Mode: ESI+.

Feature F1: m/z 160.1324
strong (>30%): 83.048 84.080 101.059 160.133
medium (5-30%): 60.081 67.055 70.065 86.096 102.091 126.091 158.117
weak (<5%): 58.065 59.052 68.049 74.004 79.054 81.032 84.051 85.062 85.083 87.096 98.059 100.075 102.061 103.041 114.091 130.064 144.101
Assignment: Composition C8H18NO2+; not identified further. tR 14 s.
Assigned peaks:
- 60.081 C3H10N+
- 70.065 C4H8N+
- 79.054 C6H7+
- 83.048 C5H7O+
- 84.080 C5H10N+
- 86.096 C5H12N+
- 101.059 C5H9O2+
- 102.091 C5H12NO+
- 114.091 C6H12NO+
- 126.091 C7H12NO+
- 144.101 C7H14NO2+
- 160.133 C8H18NO2+ precursor
Ranked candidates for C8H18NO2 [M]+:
- 0.31 (2-hydroxy-4-oxopentyl)-trimethylazanium, CC(=O)CC(O)C[N+](C)(C)C
- 0.69 not listed

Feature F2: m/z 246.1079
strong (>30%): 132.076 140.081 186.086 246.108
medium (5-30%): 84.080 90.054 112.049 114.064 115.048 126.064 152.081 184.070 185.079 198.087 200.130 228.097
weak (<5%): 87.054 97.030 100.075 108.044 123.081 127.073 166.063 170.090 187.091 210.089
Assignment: Tentative composition C9H16N3O5+. tR 17 s.
Assigned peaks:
- 84.080 C5H10N+
- 87.054 C3H7N2O+
- 90.054 C3H8NO2+
- 100.075 C5H10NO+
- 108.044 C6H6NO+
- 112.049 C4H6N3O+
- 132.076 C4H10N3O2+
- 140.081 C6H10N3O+
- 152.081 C7H10N3O+
- 184.070 C7H10N3O3+
- 186.086 C7H12N3O3+
- 198.087 C8H12N3O3+
- 228.097 C9H14N3O4+
- 246.108 C9H16N3O5+ precursor
Ranked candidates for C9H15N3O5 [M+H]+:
- 0.18 CN(CC(=O)O)C(=N)NCCCC(=O)C(=O)O (in silico)
- 0.82 not listed

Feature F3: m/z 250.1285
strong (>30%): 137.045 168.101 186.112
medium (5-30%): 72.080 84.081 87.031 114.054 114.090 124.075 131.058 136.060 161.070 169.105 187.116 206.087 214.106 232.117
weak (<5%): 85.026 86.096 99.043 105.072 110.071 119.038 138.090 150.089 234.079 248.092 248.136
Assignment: C10H20NO6+; most likely C10H19NO6 as [M+H]+. No structure assigned. tR 20 s.
Assigned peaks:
- 72.080 C4H10N+
- 84.081 C5H10N+
- 86.096 C5H12N+
- 99.043 C5H7O2+
- 114.054 C5H8NO2+
- 114.090 C6H12NO+
- 124.075 C7H10NO+
- 136.060 C4H10NO4+
- 138.090 C8H12NO+
- 168.101 C9H14NO2+
- 186.112 C9H16NO3+
- 214.106 C10H16NO4+
- 232.117 C10H18NO5+
Ranked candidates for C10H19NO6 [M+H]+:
- 0.30 CC(C)C(NCC(=O)C(O)C(O)CO)C(=O)O
- 0.08 O=C(O)CCCCNCC1(O)OCC(O)C1O
- 0.62 not listed

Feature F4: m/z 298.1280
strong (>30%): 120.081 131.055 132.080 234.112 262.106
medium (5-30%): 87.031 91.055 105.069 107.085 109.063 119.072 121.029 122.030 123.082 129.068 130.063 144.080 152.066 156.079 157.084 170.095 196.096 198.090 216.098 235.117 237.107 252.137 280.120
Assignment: C14H20NO6+; most likely C14H19NO6 as [M+H]+. No structure assigned. tR 34 s.
Assigned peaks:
- 105.069 C8H9+
- 107.085 C8H11+
- 120.081 C8H10N+
- 132.080 C9H10N+
- 144.080 C10H10N+
- 156.079 C11H10N+
- 170.095 C12H12N+
- 196.096 C10H14NO3+
- 198.090 C13H12NO+
- 234.112 C13H16NO3+
- 262.106 C14H16NO4+
Ranked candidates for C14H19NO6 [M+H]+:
- 0.28 O=C(O)C(Cc1ccccc1)NCC1(O)OCC(O)C1O
- 0.05 O=CC(NC(Cc1ccccc1)C(=O)O)C(O)C(O)CO (in silico)
- 0.03 O=C(O)C(Cc1ccccc1)N=CC(O)C(O)C(O)CO (in silico)
- 0.64 not listed

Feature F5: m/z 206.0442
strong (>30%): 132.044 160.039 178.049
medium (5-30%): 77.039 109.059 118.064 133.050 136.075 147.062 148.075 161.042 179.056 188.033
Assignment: Level 2: xanthurenic acid | C10H7NO4 | [M+H]+ | O=C(O)c1cc(O)c2cccc(O)c2n1 A positional isomer or stereoisomer could give the same spectrum. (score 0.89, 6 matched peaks). tR 69 s.
Assigned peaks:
- 132.044 C8H6NO+
- 160.039 C9H6NO2+
- 178.049 C9H8NO3+

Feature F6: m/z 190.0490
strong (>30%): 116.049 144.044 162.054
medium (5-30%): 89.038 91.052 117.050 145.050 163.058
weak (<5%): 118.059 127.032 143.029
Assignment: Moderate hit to Kynurenic acid, c1c(C(=O)O)nc2ccccc2c1O; C10H7NO3 as [M+H]+. The formula is firmer than the structure. Could also be 1-oxo-1,2-dihydroisoquinoline-3-carboxylic acid (O=C(O)c1cc2ccccc2c(=O)[nH]1). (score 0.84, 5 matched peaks). tR 84 s.
Assigned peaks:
- 89.038 C7H5+
- 116.049 C8H6N+
- 144.044 C9H6NO+
- 162.054 C9H8NO2+

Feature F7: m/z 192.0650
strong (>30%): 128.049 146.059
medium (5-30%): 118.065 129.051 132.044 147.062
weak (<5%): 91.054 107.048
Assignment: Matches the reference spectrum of (2-oxo-2,3-dihydro-1H-indol-3-yl)acetic acid. Formula C10H9NO3, ion [M+H]+, structure O=C(O)CC1C(O)=Nc2ccccc21. Alternative with the same formula: 2-oxo-1,2,3,4-tetrahydroquinoline-4-carboxylic acid (O=C1CC(C(=O)O)c2ccccc2N1). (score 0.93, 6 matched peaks). tR 176 s.
Assigned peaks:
- 91.054 C7H7+
- 118.065 C8H8N+
- 128.049 C9H6N+
- 132.044 C8H6NO+
- 146.059 C9H8NO+

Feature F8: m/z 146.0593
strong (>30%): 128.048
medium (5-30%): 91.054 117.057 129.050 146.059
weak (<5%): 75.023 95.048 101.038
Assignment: Composition C9H8NO+; not identified further. Class: Isoquinolines and derivatives. Possibly formed in the source. tR 177 s.
Assigned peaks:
- 91.054 C7H7+
- 117.057 C8H7N+•
- 128.048 C9H6N+
- 146.059 C9H8NO+ precursor

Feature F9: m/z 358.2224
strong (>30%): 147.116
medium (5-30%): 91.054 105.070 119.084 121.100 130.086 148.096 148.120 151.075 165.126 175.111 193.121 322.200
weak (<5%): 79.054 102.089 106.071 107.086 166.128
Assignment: C18H32NO6+; most likely C18H31NO6 as [M+H]+. No structure assigned. tR 186 s.
Assigned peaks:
- 91.054 C7H7+
- 105.070 C8H9+
- 119.084 C9H11+
- 130.086 C6H12NO2+
- 147.116 C11H15+
- 148.096 C6H14NO3+
- 151.075 C9H11O2+
- 165.126 C11H17O+
- 175.111 C12H15O+
- 193.121 C12H17O2+
- 322.200 C18H28NO4+

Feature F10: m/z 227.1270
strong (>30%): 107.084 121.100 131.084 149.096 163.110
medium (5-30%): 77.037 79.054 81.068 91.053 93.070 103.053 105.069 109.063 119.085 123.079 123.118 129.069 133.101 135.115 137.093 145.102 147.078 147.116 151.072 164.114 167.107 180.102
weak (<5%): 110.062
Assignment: C12H19O4+; most likely C12H18O4 as [M+H]+. No structure assigned. tR 207 s.
Assigned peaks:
- 77.037 C6H5+
- 79.054 C6H7+
- 81.068 C6H9+
- 91.053 C7H7+
- 93.070 C7H9+
- 103.053 C8H7+
- 105.069 C8H9+
- 107.084 C8H11+
- 119.085 C9H11+
- 129.069 C10H9+
- 133.101 C10H13+
- 147.116 C11H15+
- 149.096 C10H13O+
- 163.110 C11H15O+
Ranked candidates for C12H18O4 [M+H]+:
- 0.16 12-hydroxyjasmonic acid, O=C(O)CC1CCC(=O)C1CC=CCCO
- 0.10 5-[4-(5-oxooxolan-2-yl)butyl]oxolan-2-one, O=C1CCC(CCCCC2CCC(=O)O2)O1
- 0.03 3-(2-oxo-1-oxaspiro[4.5]decan-4-yl)propanoic acid, O=C(O)CCC1CC(=O)OC12CCCCC2
- 0.71 not listed

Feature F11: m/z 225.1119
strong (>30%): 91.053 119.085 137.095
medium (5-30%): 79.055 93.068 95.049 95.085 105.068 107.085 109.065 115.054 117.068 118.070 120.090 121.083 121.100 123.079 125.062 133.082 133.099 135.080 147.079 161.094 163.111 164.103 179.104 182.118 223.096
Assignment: Composition C12H17O4+; not identified further. tR 211 s.
Assigned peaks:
- 91.053 C7H7+
- 95.049 C6H7O+
- 95.085 C7H11+
- 105.068 C8H9+
- 107.085 C8H11+
- 115.054 C9H7+
- 117.068 C9H9+
- 119.085 C9H11+
- 135.080 C9H11O+
- 137.095 C9H13O+
- 147.079 C10H11O+
- 161.094 C11H13O+
- 163.111 C11H15O+

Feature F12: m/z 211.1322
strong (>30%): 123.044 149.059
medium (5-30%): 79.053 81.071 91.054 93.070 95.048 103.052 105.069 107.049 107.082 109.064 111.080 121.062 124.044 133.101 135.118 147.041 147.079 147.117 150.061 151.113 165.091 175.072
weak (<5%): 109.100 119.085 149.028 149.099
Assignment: C12H19O3+; most likely C12H18O3 as [M+H]+. No structure assigned. tR 212 s.
Assigned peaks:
- 79.053 C6H7+
- 91.054 C7H7+
- 93.070 C7H9+
- 105.069 C8H9+
- 107.049 C7H7O+
- 109.064 C7H9O+
- 111.080 C7H11O+
- 119.085 C9H11+
- 133.101 C10H13+
- 147.117 C11H15+
- 149.059 C9H9O2+

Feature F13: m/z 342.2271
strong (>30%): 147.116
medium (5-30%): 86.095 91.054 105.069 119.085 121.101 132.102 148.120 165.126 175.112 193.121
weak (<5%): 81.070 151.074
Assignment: Composition C18H32NO5+; not identified further. tR 238 s.
Assigned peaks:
- 86.095 C5H12N+
- 91.054 C7H7+
- 105.069 C8H9+
- 119.085 C9H11+
- 132.102 C6H14NO2+
- 147.116 C11H15+
- 151.074 C9H11O2+
- 165.126 C11H17O+
- 175.112 C12H15O+
- 193.121 C12H17O2+

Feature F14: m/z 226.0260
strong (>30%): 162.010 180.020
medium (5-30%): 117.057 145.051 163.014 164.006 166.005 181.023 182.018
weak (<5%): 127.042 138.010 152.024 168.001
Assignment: C10H9ClNO3+; most likely C10H8ClNO3 as [M+H]+. No structure assigned. tR 240 s.
Assigned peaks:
- 145.051 C9H7NO+•
- 152.024 C8H7ClN+
- 162.010 C9H5ClN+
- 166.005 C8H5ClNO+
- 180.020 C9H7ClNO+

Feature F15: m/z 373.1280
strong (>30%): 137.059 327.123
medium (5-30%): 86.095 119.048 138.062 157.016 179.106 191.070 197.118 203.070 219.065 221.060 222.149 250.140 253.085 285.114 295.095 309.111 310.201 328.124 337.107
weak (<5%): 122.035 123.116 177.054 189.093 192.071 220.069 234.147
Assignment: C20H21O7+; most likely C20H20O7 as [M+H]+. No structure assigned. tR 256 s.
Assigned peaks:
- 119.048 C8H7O+
- 123.116 C9H15+
- 177.054 C10H9O3+
- 179.106 C11H15O2+
- 191.070 C11H11O3+
- 203.070 C12H11O3+
- 253.085 C16H13O3+
- 295.095 C18H15O4+
- 309.111 C19H17O4+
- 337.107 C20H17O5+

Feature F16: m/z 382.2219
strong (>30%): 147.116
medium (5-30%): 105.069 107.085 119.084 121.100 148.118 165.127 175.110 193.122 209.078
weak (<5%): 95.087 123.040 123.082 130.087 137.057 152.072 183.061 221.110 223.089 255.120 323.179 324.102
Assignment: Composition C20H32NO6+; not identified further. tR 265 s.
Assigned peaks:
- 105.069 C8H9+
- 107.085 C8H11+
- 147.116 C11H15+
- 165.127 C11H17O+
- 175.110 C12H15O+
- 193.122 C12H17O2+

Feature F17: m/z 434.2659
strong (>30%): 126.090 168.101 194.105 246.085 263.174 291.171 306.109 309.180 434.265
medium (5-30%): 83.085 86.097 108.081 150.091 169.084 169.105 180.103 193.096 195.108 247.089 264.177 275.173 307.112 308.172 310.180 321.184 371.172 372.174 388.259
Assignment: Composition C23H36N3O5+; not identified further. tR 267 s.
Assigned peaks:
- 83.085 C6H11+
- 86.097 C5H12N+
- 108.081 C7H10N+
- 126.090 C7H12NO+
- 150.091 C9H12NO+
- 168.101 C9H14NO2+
- 193.096 C10H13N2O2+
- 194.105 C10H14N2O2+•
- 263.174 C15H23N2O2+
- 308.172 C16H24N2O4+•
- 309.180 C16H25N2O4+
- 321.184 C22H25O2+
- 434.265 C23H36N3O5+ precursor

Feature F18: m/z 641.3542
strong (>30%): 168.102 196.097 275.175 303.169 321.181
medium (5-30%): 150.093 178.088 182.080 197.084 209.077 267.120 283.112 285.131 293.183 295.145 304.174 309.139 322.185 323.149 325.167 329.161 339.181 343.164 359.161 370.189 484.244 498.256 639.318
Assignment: Composition C34H49N4O8+; not identified further. This ion alone may not settle the call. tR 268 s.
Assigned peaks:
- 168.102 C9H14NO2+
- 182.080 C9H12NO3+
- 283.112 C9H19N2O8+
- 285.131 C14H21O6+
- 295.145 C23H19+
- 303.169 C17H23N2O3+
- 309.139 C10H21N4O7+
- 321.181 C20H23N3O+•
- 323.149 C18H19N4O2+
- 325.167 C23H21N2+
- 329.161 C19H23NO4+•
- 339.181 C21H25NO3+•
- 343.164 C19H23N2O4+
- 359.161 C24H23O3+
- 484.244 C31H34NO4+
- 498.256 C27H36N3O6+

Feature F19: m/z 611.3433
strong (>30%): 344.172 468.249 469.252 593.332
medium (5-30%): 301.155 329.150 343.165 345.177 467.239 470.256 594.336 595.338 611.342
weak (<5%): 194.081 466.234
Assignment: C33H47N4O7+; most likely C33H46N4O7 as [M+H]+. No structure assigned. Class: Tetrapyrroles and derivatives. tR 269 s.
Assigned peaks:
- 301.155 C20H19N3+•
- 343.165 C22H21N3O+•
- 344.172 C19H24N2O4+•
- 466.234 C31H32NO3+
- 468.249 C31H34NO3+
- 593.332 C33H45N4O6+
- 611.342 C33H47N4O7+ precursor
Ranked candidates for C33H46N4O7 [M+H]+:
- 0.06 CCC1C(C=C2NC(Cc3[nH]c(CC4NC(=O)C(C(C)O)=C4C)c(C)c3CCC(=O)O)=C(CCC(=O)O)C2C)NC(=O)C1C
- 0.06 CC=C1C(O)NC(Cc2[nH]c(C=c3[nH]c(=C(O)C4NC(=O)C(C)C4CC)c(C)c3CCC(=O)O)c(CCC(=O)O)c2C)C1C
- 0.88 not listed

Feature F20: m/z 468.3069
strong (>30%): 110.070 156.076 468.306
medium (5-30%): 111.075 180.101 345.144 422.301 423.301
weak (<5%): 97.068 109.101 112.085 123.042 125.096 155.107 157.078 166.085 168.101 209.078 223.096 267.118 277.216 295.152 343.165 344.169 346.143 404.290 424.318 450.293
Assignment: C24H42N3O6+; most likely C24H41N3O6 as [M+H]+. No structure assigned. tR 274 s.
Assigned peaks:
- 109.101 C8H13+
- 110.070 C5H8N3+
- 125.096 C8H13O+
- 155.107 C9H15O2+
- 156.076 C6H10N3O2+
- 168.101 C9H14NO2+
- 180.101 C10H14NO2+
- 223.096 C12H15O4+
- 277.216 C18H29O2+
- 295.152 C16H23O5+
- 450.293 C24H40N3O5+
- 468.306 C24H42N3O6+ precursor

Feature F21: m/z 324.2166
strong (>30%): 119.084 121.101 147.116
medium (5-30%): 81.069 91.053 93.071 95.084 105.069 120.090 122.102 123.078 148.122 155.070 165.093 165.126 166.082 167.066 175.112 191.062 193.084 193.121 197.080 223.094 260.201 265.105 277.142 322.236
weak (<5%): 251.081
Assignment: Composition C18H30NO4+; not identified further. tR 277 s.
Assigned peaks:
- 81.069 C6H9+
- 91.053 C7H7+
- 95.084 C7H11+
- 105.069 C8H9+
- 119.084 C9H11+
- 147.116 C11H15+
- 155.070 C8H11O3+
- 165.126 C11H17O+
- 175.112 C12H15O+
- 193.084 C11H13O3+
- 193.121 C12H17O2+

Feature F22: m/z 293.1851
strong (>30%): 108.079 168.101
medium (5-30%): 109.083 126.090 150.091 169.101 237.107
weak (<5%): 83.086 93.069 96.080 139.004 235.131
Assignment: Composition C16H25N2O3+; not identified further. tR 284 s.
Assigned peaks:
- 108.079 C7H10N+
- 126.090 C7H12NO+
- 150.091 C9H12NO+
- 168.101 C9H14NO2+
- 169.101 C13H13+

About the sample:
Study organism: Homo sapiens
Acquired on: maXis
Extract: ethanol
Method: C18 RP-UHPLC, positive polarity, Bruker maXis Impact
Study: CIAO C18-LC-MS/MS Positive Polarity
Keywords: fecal, plasma, food
